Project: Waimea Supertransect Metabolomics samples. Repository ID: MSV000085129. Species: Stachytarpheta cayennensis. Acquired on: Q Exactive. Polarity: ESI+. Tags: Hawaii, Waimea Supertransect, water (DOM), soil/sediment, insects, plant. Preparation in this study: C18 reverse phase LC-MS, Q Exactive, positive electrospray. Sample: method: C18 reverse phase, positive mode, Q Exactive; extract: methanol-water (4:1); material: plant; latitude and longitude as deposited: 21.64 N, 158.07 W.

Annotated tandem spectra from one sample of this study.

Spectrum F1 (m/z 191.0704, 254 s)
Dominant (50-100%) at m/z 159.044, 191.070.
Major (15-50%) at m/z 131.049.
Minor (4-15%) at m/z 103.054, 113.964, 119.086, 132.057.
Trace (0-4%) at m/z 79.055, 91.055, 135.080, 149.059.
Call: The ion is C11H11O3+. Estimated probability 1.00.
Peak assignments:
- m/z 103.054 C8H7+ (C3H4O3 lost)
- m/z 119.086 C9H11+ (C2O3 lost)
- m/z 131.049 C9H7O+ (C2H4O2 lost)
- m/z 159.044 C10H7O2+ (CH4O lost)
- m/z 191.070 C11H11O3+ (precursor)

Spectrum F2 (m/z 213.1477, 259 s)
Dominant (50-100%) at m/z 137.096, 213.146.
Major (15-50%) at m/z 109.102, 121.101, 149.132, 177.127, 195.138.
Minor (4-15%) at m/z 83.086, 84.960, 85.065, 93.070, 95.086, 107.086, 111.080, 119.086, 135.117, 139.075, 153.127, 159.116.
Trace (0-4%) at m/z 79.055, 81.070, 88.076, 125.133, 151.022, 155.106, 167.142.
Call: Unassigned.

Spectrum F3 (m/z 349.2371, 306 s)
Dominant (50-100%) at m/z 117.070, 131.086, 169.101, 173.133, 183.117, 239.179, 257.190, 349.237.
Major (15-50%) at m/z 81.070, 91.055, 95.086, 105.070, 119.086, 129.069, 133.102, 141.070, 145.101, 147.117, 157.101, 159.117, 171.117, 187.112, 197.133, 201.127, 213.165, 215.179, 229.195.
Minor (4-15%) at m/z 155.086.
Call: The ion is C21H33O4+. Estimated probability 1.00.
Peak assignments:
- m/z 81.070 C6H9+
- m/z 91.055 C7H7+
- m/z 95.086 C7H11+
- m/z 105.070 C8H9+
- m/z 117.070 C9H9+
- m/z 119.086 C9H11+
- m/z 129.069 C10H9+
- m/z 131.086 C10H11+
- m/z 133.102 C10H13+
- m/z 141.070 C11H9+
- m/z 145.101 C11H13+
- m/z 147.117 C11H15+
- m/z 155.086 C12H11+
- m/z 157.101 C12H13+
- m/z 159.117 C12H15+
- m/z 169.101 C13H13+
- m/z 171.117 C13H15+
- m/z 173.133 C13H17+
- m/z 183.117 C14H15+
- m/z 187.112 C13H15O+
- m/z 201.127 C14H17O+
- m/z 213.165 C16H21+
- m/z 215.179 C16H23+
- m/z 229.195 C17H25+
- m/z 239.179 C18H23+
- m/z 257.190 C18H25O+ (C3H8O3 lost)
- m/z 349.237 C21H33O4+ (precursor)

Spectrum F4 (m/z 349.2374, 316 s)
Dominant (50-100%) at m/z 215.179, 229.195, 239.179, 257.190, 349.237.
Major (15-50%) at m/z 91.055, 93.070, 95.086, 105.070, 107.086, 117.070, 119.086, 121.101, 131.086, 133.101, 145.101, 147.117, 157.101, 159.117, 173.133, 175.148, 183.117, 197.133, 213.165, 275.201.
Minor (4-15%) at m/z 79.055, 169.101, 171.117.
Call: The ion is C21H33O4+. Estimated probability 1.00.
Peak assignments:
- m/z 79.055 C6H7+
- m/z 91.055 C7H7+
- m/z 93.070 C7H9+
- m/z 95.086 C7H11+
- m/z 105.070 C8H9+
- m/z 107.086 C8H11+
- m/z 117.070 C9H9+
- m/z 119.086 C9H11+
- m/z 121.101 C9H13+
- m/z 131.086 C10H11+
- m/z 133.101 C10H13+
- m/z 145.101 C11H13+
- m/z 147.117 C11H15+
- m/z 157.101 C12H13+
- m/z 159.117 C12H15+
- m/z 169.101 C13H13+
- m/z 171.117 C13H15+
- m/z 173.133 C13H17+
- m/z 175.148 C13H19+
- m/z 183.117 C14H15+
- m/z 213.165 C16H21+
- m/z 215.179 C16H23+
- m/z 229.195 C17H25+
- m/z 239.179 C18H23+
- m/z 257.190 C18H25O+ (C3H8O3 lost)
- m/z 275.201 C18H27O2+ (C3H6O2 lost)
- m/z 349.237 C21H33O4+ (precursor)

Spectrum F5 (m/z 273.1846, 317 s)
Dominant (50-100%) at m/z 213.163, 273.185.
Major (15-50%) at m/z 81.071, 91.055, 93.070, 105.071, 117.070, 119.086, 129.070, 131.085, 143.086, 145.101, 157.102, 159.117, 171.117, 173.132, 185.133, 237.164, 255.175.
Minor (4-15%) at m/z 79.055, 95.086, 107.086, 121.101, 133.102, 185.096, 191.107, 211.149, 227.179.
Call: The ion is C18H25O2+. Estimated probability 1.00.
Peak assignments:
- m/z 79.055 C6H7+
- m/z 81.071 C6H9+
- m/z 91.055 C7H7+
- m/z 93.070 C7H9+
- m/z 95.086 C7H11+
- m/z 105.071 C8H9+
- m/z 107.086 C8H11+
- m/z 117.070 C9H9+
- m/z 119.086 C9H11+
- m/z 121.101 C9H13+
- m/z 129.070 C10H9+
- m/z 131.085 C10H11+
- m/z 133.102 C10H13+
- m/z 143.086 C11H11+
- m/z 145.101 C11H13+
- m/z 157.102 C12H13+
- m/z 159.117 C12H15+
- m/z 171.117 C13H15+
- m/z 173.132 C13H17+
- m/z 185.096 C13H13O+ (C5H12O lost)
- m/z 185.133 C14H17+ (C4H8O2 lost)
- m/z 191.107 C12H15O2+ (C6H10 lost)
- m/z 211.149 C16H19+ (C2H6O2 lost)
- m/z 213.163 C16H21+ (C2H4O2 lost)
- m/z 227.179 C17H23+ (CH2O2 lost)
- m/z 237.164 C18H21+ (2 H2O lost)
- m/z 255.175 C18H23O+ (H2O lost)
- m/z 273.185 C18H25O2+ (precursor)

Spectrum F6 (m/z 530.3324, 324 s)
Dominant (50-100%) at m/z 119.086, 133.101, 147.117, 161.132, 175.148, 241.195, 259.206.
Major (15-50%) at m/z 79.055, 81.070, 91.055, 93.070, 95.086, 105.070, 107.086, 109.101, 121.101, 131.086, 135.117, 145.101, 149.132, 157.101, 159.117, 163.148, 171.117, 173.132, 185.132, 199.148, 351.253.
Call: Ion C27H48NO9+, likely [M+NH4]+ of C27H44O9; structure open. Estimated probability 0.97.
Peak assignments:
- m/z 79.055 C6H7+
- m/z 81.070 C6H9+
- m/z 91.055 C7H7+
- m/z 93.070 C7H9+
- m/z 95.086 C7H11+
- m/z 105.070 C8H9+
- m/z 107.086 C8H11+
- m/z 109.101 C8H13+
- m/z 119.086 C9H11+
- m/z 121.101 C9H13+
- m/z 131.086 C10H11+
- m/z 133.101 C10H13+
- m/z 135.117 C10H15+
- m/z 145.101 C11H13+
- m/z 147.117 C11H15+
- m/z 149.132 C11H17+
- m/z 157.101 C12H13+
- m/z 159.117 C12H15+
- m/z 161.132 C12H17+
- m/z 163.148 C12H19+
- m/z 171.117 C13H15+
- m/z 173.132 C13H17+
- m/z 175.148 C13H19+
- m/z 185.132 C14H17+
- m/z 199.148 C15H19+
- m/z 241.195 C18H25+
- m/z 259.206 C18H27O+
- m/z 351.253 C21H35O4+

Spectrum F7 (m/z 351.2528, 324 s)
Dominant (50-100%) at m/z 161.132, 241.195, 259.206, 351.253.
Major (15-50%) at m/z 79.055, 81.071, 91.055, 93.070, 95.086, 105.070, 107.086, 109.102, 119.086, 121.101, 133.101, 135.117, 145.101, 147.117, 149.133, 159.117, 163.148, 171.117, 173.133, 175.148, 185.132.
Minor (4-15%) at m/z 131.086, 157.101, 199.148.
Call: The ion is C21H35O4+. Estimated probability 1.00. May be an in-source fragment of F6.
Peak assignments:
- m/z 79.055 C6H7+
- m/z 81.071 C6H9+
- m/z 91.055 C7H7+
- m/z 93.070 C7H9+
- m/z 95.086 C7H11+
- m/z 105.070 C8H9+
- m/z 107.086 C8H11+
- m/z 109.102 C8H13+
- m/z 119.086 C9H11+
- m/z 121.101 C9H13+
- m/z 131.086 C10H11+
- m/z 133.101 C10H13+
- m/z 135.117 C10H15+
- m/z 145.101 C11H13+
- m/z 147.117 C11H15+
- m/z 149.133 C11H17+
- m/z 157.101 C12H13+
- m/z 159.117 C12H15+
- m/z 161.132 C12H17+
- m/z 163.148 C12H19+
- m/z 171.117 C13H15+
- m/z 173.133 C13H17+
- m/z 175.148 C13H19+
- m/z 185.132 C14H17+
- m/z 241.195 C18H25+
- m/z 259.206 C18H27O+ (C3H8O3 lost)
- m/z 351.253 C21H35O4+ (precursor)

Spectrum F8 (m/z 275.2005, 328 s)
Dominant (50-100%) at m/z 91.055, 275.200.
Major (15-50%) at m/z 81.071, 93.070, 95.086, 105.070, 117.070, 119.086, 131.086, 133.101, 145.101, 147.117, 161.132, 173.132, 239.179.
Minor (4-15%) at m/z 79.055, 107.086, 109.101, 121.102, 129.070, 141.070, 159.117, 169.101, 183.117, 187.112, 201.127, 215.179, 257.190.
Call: The ion is C18H27O2+. Estimated probability 1.00.
Peak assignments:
- m/z 79.055 C6H7+
- m/z 81.071 C6H9+
- m/z 91.055 C7H7+
- m/z 93.070 C7H9+
- m/z 95.086 C7H11+
- m/z 105.070 C8H9+
- m/z 107.086 C8H11+
- m/z 109.101 C8H13+
- m/z 117.070 C9H9+
- m/z 119.086 C9H11+
- m/z 121.102 C9H13+
- m/z 129.070 C10H9+
- m/z 131.086 C10H11+
- m/z 133.101 C10H13+
- m/z 141.070 C11H9+
- m/z 145.101 C11H13+
- m/z 147.117 C11H15+
- m/z 159.117 C12H15+
- m/z 161.132 C12H17+
- m/z 173.132 C13H17+
- m/z 187.112 C13H15O+ (C5H12O lost)
- m/z 201.127 C14H17O+ (C4H10O lost)
- m/z 215.179 C16H23+ (C2H4O2 lost)
- m/z 239.179 C18H23+ (2 H2O lost)
- m/z 257.190 C18H25O+ (H2O lost)
- m/z 275.200 C18H27O2+ (precursor)

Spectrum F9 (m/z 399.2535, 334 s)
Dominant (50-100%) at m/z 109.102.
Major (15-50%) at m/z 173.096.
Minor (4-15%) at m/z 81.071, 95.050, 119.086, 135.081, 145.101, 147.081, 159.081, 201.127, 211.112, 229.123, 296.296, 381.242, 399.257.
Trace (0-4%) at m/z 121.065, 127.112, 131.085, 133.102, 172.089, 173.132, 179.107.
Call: The ion is C25H35O4+. Likely class: Prenol lipids. Estimated probability 0.97.
Peak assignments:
- m/z 81.071 C6H9+
- m/z 95.050 C6H7O+
- m/z 109.102 C8H13+
- m/z 119.086 C9H11+
- m/z 135.081 C9H11O+
- m/z 145.101 C11H13+
- m/z 147.081 C10H11O+
- m/z 159.081 C11H11O+
- m/z 173.096 C12H13O+
- m/z 201.127 C14H17O+
- m/z 211.112 C15H15O+
- m/z 229.123 C15H17O2+
- m/z 381.242 C25H33O3+ (H2O lost)
- m/z 399.257 C25H35O4+ (precursor)

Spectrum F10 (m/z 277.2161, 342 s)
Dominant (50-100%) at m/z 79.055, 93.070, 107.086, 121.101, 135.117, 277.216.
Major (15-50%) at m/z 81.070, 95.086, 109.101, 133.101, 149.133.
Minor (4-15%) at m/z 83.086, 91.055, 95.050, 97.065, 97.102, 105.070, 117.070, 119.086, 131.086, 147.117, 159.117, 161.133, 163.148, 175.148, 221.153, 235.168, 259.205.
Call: The ion is C18H29O2+. Estimated probability 1.00.
Peak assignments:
- m/z 79.055 C6H7+
- m/z 81.070 C6H9+
- m/z 83.086 C6H11+
- m/z 91.055 C7H7+
- m/z 93.070 C7H9+
- m/z 95.050 C6H7O+
- m/z 95.086 C7H11+
- m/z 97.065 C6H9O+
- m/z 97.102 C7H13+
- m/z 105.070 C8H9+
- m/z 107.086 C8H11+
- m/z 109.101 C8H13+
- m/z 117.070 C9H9+
- m/z 119.086 C9H11+
- m/z 121.101 C9H13+
- m/z 131.086 C10H11+
- m/z 133.101 C10H13+
- m/z 135.117 C10H15+
- m/z 147.117 C11H15+
- m/z 149.133 C11H17+
- m/z 159.117 C12H15+
- m/z 161.133 C12H17+
- m/z 163.148 C12H19+
- m/z 175.148 C13H19+
- m/z 221.153 C14H21O2+ (C4H8 lost)
- m/z 277.216 C18H29O2+ (precursor)

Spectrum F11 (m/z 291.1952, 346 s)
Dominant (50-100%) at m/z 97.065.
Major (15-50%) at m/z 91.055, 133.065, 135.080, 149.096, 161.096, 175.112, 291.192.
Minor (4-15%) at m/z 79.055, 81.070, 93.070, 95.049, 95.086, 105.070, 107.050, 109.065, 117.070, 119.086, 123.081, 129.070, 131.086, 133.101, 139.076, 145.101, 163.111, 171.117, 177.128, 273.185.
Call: The ion is C18H27O3+. Estimated probability 1.00.
Peak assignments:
- m/z 79.055 C6H7+
- m/z 81.070 C6H9+
- m/z 91.055 C7H7+
- m/z 93.070 C7H9+
- m/z 95.049 C6H7O+
- m/z 95.086 C7H11+
- m/z 97.065 C6H9O+
- m/z 105.070 C8H9+
- m/z 107.050 C7H7O+
- m/z 109.065 C7H9O+
- m/z 117.070 C9H9+
- m/z 119.086 C9H11+
- m/z 123.081 C8H11O+
- m/z 129.070 C10H9+
- m/z 131.086 C10H11+
- m/z 133.065 C9H9O+
- m/z 133.101 C10H13+
- m/z 135.080 C9H11O+
- m/z 139.076 C8H11O2+
- m/z 145.101 C11H13+
- m/z 149.096 C10H13O+
- m/z 161.096 C11H13O+
- m/z 163.111 C11H15O+
- m/z 171.117 C13H15+
- m/z 175.112 C12H15O+
- m/z 177.128 C12H17O+
- m/z 273.185 C18H25O2+ (H2O lost)

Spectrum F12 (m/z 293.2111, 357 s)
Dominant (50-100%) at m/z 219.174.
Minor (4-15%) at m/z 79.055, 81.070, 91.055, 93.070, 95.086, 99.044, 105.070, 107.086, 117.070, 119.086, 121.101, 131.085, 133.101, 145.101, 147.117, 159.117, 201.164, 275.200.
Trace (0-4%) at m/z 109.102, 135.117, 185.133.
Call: Level 3: related to the [M+H-H2O]+ ion of Walleminone, C=C1CC(O)C(O)C(C)C(=O)CC2C1CC2(C)C, with +C3H6O (+58.0419 Da). That gives C18H29O3+. Treat the relationship as a lead only.
Peak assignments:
- m/z 79.055 C6H7+
- m/z 81.070 C6H9+
- m/z 91.055 C7H7+
- m/z 93.070 C7H9+
- m/z 95.086 C7H11+
- m/z 105.070 C8H9+
- m/z 107.086 C8H11+
- m/z 109.102 C8H13+
- m/z 117.070 C9H9+
- m/z 119.086 C9H11+
- m/z 121.101 C9H13+
- m/z 131.085 C10H11+
- m/z 133.101 C10H13+
- m/z 135.117 C10H15+
- m/z 145.101 C11H13+
- m/z 147.117 C11H15+
- m/z 159.117 C12H15+
- m/z 219.174 C15H23O+ (C3H6O2 lost)

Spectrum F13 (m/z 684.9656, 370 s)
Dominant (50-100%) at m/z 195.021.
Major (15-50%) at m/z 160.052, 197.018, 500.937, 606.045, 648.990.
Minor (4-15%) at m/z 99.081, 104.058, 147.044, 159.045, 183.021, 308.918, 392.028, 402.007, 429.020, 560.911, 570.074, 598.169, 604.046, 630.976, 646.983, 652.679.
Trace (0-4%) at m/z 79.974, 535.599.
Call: Not annotated.

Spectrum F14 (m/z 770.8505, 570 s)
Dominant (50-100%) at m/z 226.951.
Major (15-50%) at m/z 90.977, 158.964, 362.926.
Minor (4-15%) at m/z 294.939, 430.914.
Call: No confident match or formula.

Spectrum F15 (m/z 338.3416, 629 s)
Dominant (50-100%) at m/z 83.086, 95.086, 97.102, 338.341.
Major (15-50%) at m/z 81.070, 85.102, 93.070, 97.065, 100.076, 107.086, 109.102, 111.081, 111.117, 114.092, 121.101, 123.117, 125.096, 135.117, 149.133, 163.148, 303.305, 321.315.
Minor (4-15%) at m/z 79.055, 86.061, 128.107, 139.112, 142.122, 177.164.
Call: The ion is C22H44NO+. May be an in-source fragment. Estimated probability 1.00.
Peak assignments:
- m/z 79.055 C6H7+
- m/z 81.070 C6H9+
- m/z 83.086 C6H11+
- m/z 85.102 C6H13+
- m/z 86.061 C4H8NO+
- m/z 93.070 C7H9+
- m/z 95.086 C7H11+
- m/z 97.065 C6H9O+
- m/z 97.102 C7H13+
- m/z 100.076 C5H10NO+
- m/z 107.086 C8H11+
- m/z 109.102 C8H13+
- m/z 111.081 C7H11O+
- m/z 111.117 C8H15+
- m/z 114.092 C6H12NO+
- m/z 121.101 C9H13+
- m/z 123.117 C9H15+
- m/z 125.096 C8H13O+
- m/z 128.107 C7H14NO+
- m/z 135.117 C10H15+
- m/z 139.112 C9H15O+
- m/z 142.122 C8H16NO+
- m/z 149.133 C11H17+
- m/z 163.148 C12H19+
- m/z 177.164 C13H21+
- m/z 303.305 C22H39+ (H2O + NH3 lost)
- m/z 338.341 C22H44NO+ (precursor)

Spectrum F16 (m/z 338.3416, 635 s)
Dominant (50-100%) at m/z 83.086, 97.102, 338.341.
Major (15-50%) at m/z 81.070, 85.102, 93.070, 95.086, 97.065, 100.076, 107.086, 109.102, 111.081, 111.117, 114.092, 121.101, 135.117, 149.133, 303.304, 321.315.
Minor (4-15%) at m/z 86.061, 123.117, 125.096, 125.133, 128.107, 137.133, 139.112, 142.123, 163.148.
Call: The ion is C22H44NO+. May be an in-source fragment. Estimated probability 1.00.
Peak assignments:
- m/z 81.070 C6H9+
- m/z 83.086 C6H11+
- m/z 85.102 C6H13+
- m/z 86.061 C4H8NO+
- m/z 93.070 C7H9+
- m/z 95.086 C7H11+
- m/z 97.065 C6H9O+
- m/z 97.102 C7H13+
- m/z 100.076 C5H10NO+
- m/z 107.086 C8H11+
- m/z 109.102 C8H13+
- m/z 111.081 C7H11O+
- m/z 111.117 C8H15+
- m/z 114.092 C6H12NO+
- m/z 121.101 C9H13+
- m/z 123.117 C9H15+
- m/z 125.096 C8H13O+
- m/z 125.133 C9H17+
- m/z 128.107 C7H14NO+
- m/z 135.117 C10H15+
- m/z 137.133 C10H17+
- m/z 139.112 C9H15O+
- m/z 142.123 C8H16NO+
- m/z 149.133 C11H17+
- m/z 163.148 C12H19+
- m/z 303.304 C22H39+ (H2O + NH3 lost)
- m/z 321.315 C22H41O+ (NH3 lost)
- m/z 338.341 C22H44NO+ (precursor)

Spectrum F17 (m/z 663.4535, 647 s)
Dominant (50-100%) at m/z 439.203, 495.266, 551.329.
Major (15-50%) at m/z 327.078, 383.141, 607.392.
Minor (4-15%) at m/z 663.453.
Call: [M+H]+ of Tris(2,4-di-tert-butylphenyl)phosphate (C42H63O4P); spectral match. CC(C)(C)c1ccc(OP(=O)(Oc2ccc(C(C)(C)C)cc2C(C)(C)C)Oc2ccc(C(C)(C)C)cc2C(C)(C)C)c(C(C)(C)C)c1.
Peak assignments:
- m/z 383.141 C22H24O4P+
- m/z 439.203 C26H32O4P+
- m/z 495.266 C30H40O4P+
- m/z 551.329 C34H48O4P+
- m/z 607.392 C38H56O4P+ (C4H8 lost)
- m/z 663.453 C42H64O4P+ (precursor)

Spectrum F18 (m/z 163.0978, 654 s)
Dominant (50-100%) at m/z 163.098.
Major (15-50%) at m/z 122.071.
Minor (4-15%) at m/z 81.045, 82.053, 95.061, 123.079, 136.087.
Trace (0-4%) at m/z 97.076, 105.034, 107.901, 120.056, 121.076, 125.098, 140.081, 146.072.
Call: The ion is C8H11N4+. Estimated probability 1.00.
Peak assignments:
- m/z 81.045 C4H5N2+ (C4H6N2 lost)
- m/z 95.061 C5H7N2+ (C3H4N2 lost)
- m/z 97.076 C5H9N2+ (C3H2N2 lost)
- m/z 120.056 C6H6N3+ (C2H5N lost)
- m/z 121.076 C7H9N2+ (CH2N2 lost)
- m/z 122.071 C6H8N3+ (C2H3N lost)
- m/z 123.079 C6H9N3+•
- m/z 136.087 C7H10N3+ (HCN lost)
- m/z 146.072 C8H8N3+ (NH3 lost)
- m/z 163.098 C8H11N4+ (precursor)

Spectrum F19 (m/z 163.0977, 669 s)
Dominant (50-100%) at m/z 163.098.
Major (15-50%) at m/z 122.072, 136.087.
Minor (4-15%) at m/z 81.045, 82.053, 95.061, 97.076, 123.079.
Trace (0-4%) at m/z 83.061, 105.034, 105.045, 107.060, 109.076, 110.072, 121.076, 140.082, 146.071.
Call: The ion is C8H11N4+. Estimated probability 1.00.
Peak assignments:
- m/z 81.045 C4H5N2+ (C4H6N2 lost)
- m/z 95.061 C5H7N2+ (C3H4N2 lost)
- m/z 97.076 C5H9N2+ (C3H2N2 lost)
- m/z 105.045 C6H5N2+ (C2H6N2 lost)
- m/z 110.072 C5H8N3+ (C3H3N lost)
- m/z 121.076 C7H9N2+ (CH2N2 lost)
- m/z 122.072 C6H8N3+ (C2H3N lost)
- m/z 123.079 C6H9N3+•
- m/z 136.087 C7H10N3+ (HCN lost)
- m/z 146.071 C8H8N3+ (NH3 lost)
- m/z 163.098 C8H11N4+ (precursor)

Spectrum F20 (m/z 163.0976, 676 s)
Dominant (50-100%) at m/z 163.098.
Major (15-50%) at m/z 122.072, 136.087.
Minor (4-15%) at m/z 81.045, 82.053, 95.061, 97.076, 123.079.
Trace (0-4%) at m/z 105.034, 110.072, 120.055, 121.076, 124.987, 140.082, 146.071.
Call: The ion is C8H11N4+. Estimated probability 1.00.
Peak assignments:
- m/z 81.045 C4H5N2+ (C4H6N2 lost)
- m/z 95.061 C5H7N2+ (C3H4N2 lost)
- m/z 97.076 C5H9N2+ (C3H2N2 lost)
- m/z 110.072 C5H8N3+ (C3H3N lost)
- m/z 120.055 C6H6N3+ (C2H5N lost)
- m/z 121.076 C7H9N2+ (CH2N2 lost)
- m/z 122.072 C6H8N3+ (C2H3N lost)
- m/z 123.079 C6H9N3+•
- m/z 136.087 C7H10N3+ (HCN lost)
- m/z 146.071 C8H8N3+ (NH3 lost)
- m/z 163.098 C8H11N4+ (precursor)

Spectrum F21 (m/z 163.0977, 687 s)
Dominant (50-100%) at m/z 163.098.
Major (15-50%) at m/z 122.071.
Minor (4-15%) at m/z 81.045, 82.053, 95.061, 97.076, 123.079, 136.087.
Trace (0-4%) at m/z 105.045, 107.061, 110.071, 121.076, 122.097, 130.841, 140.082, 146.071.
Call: The ion is C8H11N4+. Estimated probability 1.00.
Peak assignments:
- m/z 81.045 C4H5N2+ (C4H6N2 lost)
- m/z 95.061 C5H7N2+ (C3H4N2 lost)
- m/z 97.076 C5H9N2+ (C3H2N2 lost)
- m/z 105.045 C6H5N2+ (C2H6N2 lost)
- m/z 107.061 C6H7N2+ (C2H4N2 lost)
- m/z 121.076 C7H9N2+ (CH2N2 lost)
- m/z 122.071 C6H8N3+ (C2H3N lost)
- m/z 123.079 C6H9N3+•
- m/z 136.087 C7H10N3+ (HCN lost)
- m/z 146.071 C8H8N3+ (NH3 lost)
- m/z 163.098 C8H11N4+ (precursor)

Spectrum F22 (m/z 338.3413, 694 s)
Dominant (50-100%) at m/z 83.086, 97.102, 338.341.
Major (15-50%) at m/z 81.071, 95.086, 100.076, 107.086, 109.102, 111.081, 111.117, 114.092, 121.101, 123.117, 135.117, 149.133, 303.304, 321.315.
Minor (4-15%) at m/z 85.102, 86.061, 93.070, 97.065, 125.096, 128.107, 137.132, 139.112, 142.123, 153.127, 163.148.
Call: Ion C22H44NO+, likely [M+H]+ of C22H43NO; structure open. Estimated probability 0.96.
Peak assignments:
- m/z 81.071 C6H9+
- m/z 83.086 C6H11+
- m/z 85.102 C6H13+
- m/z 86.061 C4H8NO+
- m/z 93.070 C7H9+
- m/z 95.086 C7H11+
- m/z 97.065 C6H9O+
- m/z 97.102 C7H13+
- m/z 100.076 C5H10NO+
- m/z 107.086 C8H11+
- m/z 109.102 C8H13+
- m/z 111.081 C7H11O+
- m/z 111.117 C8H15+
- m/z 114.092 C6H12NO+
- m/z 121.101 C9H13+
- m/z 123.117 C9H15+
- m/z 125.096 C8H13O+
- m/z 128.107 C7H14NO+
- m/z 135.117 C10H15+
- m/z 137.132 C10H17+
- m/z 139.112 C9H15O+
- m/z 142.123 C8H16NO+
- m/z 149.133 C11H17+
- m/z 153.127 C10H17O+
- m/z 163.148 C12H19+
- m/z 303.304 C22H39+ (H2O + NH3 lost)
- m/z 321.315 C22H41O+ (NH3 lost)
- m/z 338.341 C22H44NO+ (precursor)
